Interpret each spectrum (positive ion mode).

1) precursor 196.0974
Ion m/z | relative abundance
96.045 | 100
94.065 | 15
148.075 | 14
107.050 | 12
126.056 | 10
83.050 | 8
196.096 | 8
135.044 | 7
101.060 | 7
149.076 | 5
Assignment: Ion formula C10H14NO3+; adduct and structure open. (p = 0.99). Retention time: 23 s.
Fragment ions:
- 196.096 C10H14NO3+ (precursor)
- 148.075 C9H10NO+ (CH4O2 lost)
- 135.044 C8H7O2+ (C2H7NO lost)
- 126.056 C6H8NO2+ (C4H6O lost)
- 107.050 C7H7O+ (C3H7NO2 lost)
- 101.060 C5H9O2+ (C5H5NO lost)
- 96.045 C5H6NO+
- 94.065 C6H8N+
- 83.050 C5H7O+

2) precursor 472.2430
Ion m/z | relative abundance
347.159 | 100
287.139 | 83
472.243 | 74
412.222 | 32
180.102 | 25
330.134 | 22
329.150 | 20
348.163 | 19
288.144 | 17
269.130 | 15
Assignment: Ion C25H34N3O6+, likely [M+H]+ of C25H33N3O6; structure open. (p = 0.91). Retention time: 291 s.
Fragment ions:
- 472.243 C25H34N3O6+ (precursor)
- 412.222 C23H30N3O4+ (C2H4O2 lost)
- 347.159 C18H23N2O5+
- 330.134 C18H20NO5+
- 329.150 C18H21N2O4+
- 287.139 C16H19N2O3+
- 269.130 C16H17N2O2+
- 180.102 C10H14NO2+

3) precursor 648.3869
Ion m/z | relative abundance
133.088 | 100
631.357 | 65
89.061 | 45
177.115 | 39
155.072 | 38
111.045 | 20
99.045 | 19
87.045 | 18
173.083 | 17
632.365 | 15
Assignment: Ion formula C28H58NO15+; adduct and structure open. (p = 0.96). Retention time: 232 s.
Fragment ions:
- 631.357 C28H55O15+ (NH3 lost)
- 155.072 C8H11O3+
- 111.045 C6H7O2+
- 99.045 C5H7O2+
- 89.061 C4H9O2+
- 87.045 C4H7O2+

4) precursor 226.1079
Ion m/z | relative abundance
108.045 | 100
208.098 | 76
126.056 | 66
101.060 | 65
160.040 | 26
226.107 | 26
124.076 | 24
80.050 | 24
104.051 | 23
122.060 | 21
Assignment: Ion C11H16NO4+, likely [M+H]+ of C11H15NO4; structure open. (p = 0.77). Retention time: 22 s.
Fragment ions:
- 226.107 C11H16NO4+ (precursor)
- 208.098 C11H14NO3+ (H2O lost)
- 160.040 C9H6NO2+ (C2H10O2 lost)
- 126.056 C6H8NO2+
- 124.076 C7H10NO+
- 122.060 C7H8NO+
- 108.045 C6H6NO+
- 104.051 C7H6N+
- 101.060 C5H9O2+
- 80.050 C5H6N+

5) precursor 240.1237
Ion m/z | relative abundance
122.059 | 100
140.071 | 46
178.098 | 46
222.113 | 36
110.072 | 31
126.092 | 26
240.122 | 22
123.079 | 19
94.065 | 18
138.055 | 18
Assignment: Ion formula probably C12H18NO4+. (p = 0.76). Retention time: 31 s.
Fragment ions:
- 240.122 C12H18NO4+ (precursor)
- 222.113 C12H16NO3+ (H2O lost)
- 140.071 C7H10NO2+
- 138.055 C7H8NO2+
- 126.092 C7H12NO+
- 122.059 C7H8NO+
- 94.065 C6H8N+

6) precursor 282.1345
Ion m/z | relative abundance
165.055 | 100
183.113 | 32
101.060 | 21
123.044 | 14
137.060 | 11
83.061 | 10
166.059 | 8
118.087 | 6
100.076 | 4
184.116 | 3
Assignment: Ion formula C14H20NO5+; adduct and structure open. (p = 1.00). Retention time: 77 s.
Fragment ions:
- 165.055 C9H9O3+
- 137.060 C8H9O2+
- 123.044 C7H7O2+
- 118.087 C5H12NO2+
- 101.060 C5H9O2+

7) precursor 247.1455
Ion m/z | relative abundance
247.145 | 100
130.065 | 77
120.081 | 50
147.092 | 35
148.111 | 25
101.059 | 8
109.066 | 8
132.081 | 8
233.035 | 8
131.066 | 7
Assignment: Ion formula C14H19N2O2+; adduct and structure open. (p = 0.98). Retention time: 192 s.
Fragment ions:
- 247.145 C14H19N2O2+ (precursor)
- 148.111 C10H14N+ (C4H5NO2 lost)
- 147.092 C9H11N2+
- 132.081 C9H10N+
- 130.065 C9H8N+
- 120.081 C8H10N+
- 109.066 C7H9O+
- 101.059 C5H9O2+

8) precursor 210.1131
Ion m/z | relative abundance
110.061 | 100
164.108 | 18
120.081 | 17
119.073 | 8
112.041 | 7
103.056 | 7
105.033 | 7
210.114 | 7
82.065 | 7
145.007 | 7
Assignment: Ion C11H16NO3+, likely [M+H]+ of C11H15NO3; structure open. (p = 0.82). Retention time: 32 s.
Fragment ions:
- 210.114 C11H16NO3+ (precursor)
- 164.108 C10H14NO+ (CH2O2 lost)
- 120.081 C8H10N+ (C3H6O3 lost)
- 110.061 C6H8NO+
- 105.033 C7H5O+
- 103.056 C8H7+
- 82.065 C5H8N+

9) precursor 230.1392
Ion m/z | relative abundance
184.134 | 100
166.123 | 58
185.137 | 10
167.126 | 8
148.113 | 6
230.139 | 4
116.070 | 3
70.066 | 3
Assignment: Ion C11H20NO4+, likely [M+H]+ of C11H19NO4; structure open. Likely class: Carboxylic acids and derivatives. (p = 0.97). Retention time: 51 s.
Fragment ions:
- 230.139 C11H20NO4+ (precursor)
- 184.134 C10H18NO2+ (CH2O2 lost)
- 166.123 C10H16NO+ (CH2O2 + H2O lost)
- 148.113 C10H14N+ (CH6O4 lost)

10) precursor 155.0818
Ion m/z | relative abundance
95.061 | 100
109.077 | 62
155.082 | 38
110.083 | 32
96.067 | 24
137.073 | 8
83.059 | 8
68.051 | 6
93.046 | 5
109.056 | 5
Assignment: Ion C7H11N2O2+, likely [M+H]+ of C7H10N2O2; structure open. (p = 0.83). Retention time: 15 s.
Possible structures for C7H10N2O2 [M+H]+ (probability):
- 3-(3-methylimidazol-4-yl)propanoic acid, Cn1cncc1CCC(=O)O: 0.15
- other: 0.85
Fragment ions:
- 155.082 C7H11N2O2+ (precursor)
- 109.077 C6H9N2+ (CH2O2 lost)
- 95.061 C5H7N2+ (C2H4O2 lost)
- 93.046 C5H5N2+ (C2H6O2 lost)
- 83.059 C4H7N2+ (C3H4O2 lost)
- 68.051 C4H6N+ (C3H5NO2 lost)

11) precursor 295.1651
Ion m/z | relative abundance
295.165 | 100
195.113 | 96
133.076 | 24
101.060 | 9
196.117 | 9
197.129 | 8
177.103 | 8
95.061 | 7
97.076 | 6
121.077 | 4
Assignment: Ion formula probably C15H23N2O4+. (p = 0.61). Retention time: 162 s.
Fragment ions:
- 295.165 C15H23N2O4+ (precursor)
- 197.129 C10H17N2O2+ (C5H6O2 lost)
- 195.113 C10H15N2O2+
- 177.103 C10H13N2O+
- 133.076 C8H9N2+
- 101.060 C5H9O2+
- 97.076 C5H9N2+
- 95.061 C5H7N2+

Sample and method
Organism or sample type: Homo sapiens
MS platform: maXis
Method: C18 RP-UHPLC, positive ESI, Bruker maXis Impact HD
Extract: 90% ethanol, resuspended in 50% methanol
Material: feces (swab extract)
Project: feeding study
Keywords: human, fecal, swab wash test
Repository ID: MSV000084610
